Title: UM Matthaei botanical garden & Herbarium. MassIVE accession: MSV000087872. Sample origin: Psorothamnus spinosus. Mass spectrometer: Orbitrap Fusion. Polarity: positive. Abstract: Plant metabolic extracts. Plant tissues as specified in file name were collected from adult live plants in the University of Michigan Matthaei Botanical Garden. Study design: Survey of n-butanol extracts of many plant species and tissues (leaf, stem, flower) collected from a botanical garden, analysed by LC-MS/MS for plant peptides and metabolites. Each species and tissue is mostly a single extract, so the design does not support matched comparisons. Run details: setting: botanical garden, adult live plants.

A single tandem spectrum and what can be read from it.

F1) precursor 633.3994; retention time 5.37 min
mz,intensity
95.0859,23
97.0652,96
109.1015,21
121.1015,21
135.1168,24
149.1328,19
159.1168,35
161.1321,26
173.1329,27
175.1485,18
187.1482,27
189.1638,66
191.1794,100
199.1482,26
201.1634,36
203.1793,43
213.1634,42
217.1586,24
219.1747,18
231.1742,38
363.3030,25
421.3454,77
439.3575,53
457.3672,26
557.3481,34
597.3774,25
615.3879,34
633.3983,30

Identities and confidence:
F1 (633.3994): Ion formula C36H57O9+; adduct and structure open. Estimated probability 1.00.
Assigned peaks: 95.0859 C7H11+; 97.0652 C6H9O+; 109.1015 C8H13+; 121.1015 C9H13+; 135.1168 C10H15+; 149.1328 C11H17+; 159.1168 C12H15+; 161.1321 C12H17+; 173.1329 C13H17+; 175.1485 C13H19+; 187.1482 C14H19+; 189.1638 C14H21+; 191.1794 C14H23+; 199.1482 C15H19+; 201.1634 C15H21+; 203.1793 C15H23+; 213.1634 C16H21+; 217.1586 C15H21O+; 219.1747 C15H23O+; 231.1742 C16H23O+; 421.3454 C30H45O+; 439.3575 C30H47O2+; 457.3672 C30H49O3+; 557.3481 C33H49O7+ loss of C3H8O2; 597.3774 C36H53O7+ loss of 2 H2O; 615.3879 C36H55O8+ loss of H2O; 633.3983 C36H57O9+ precursor
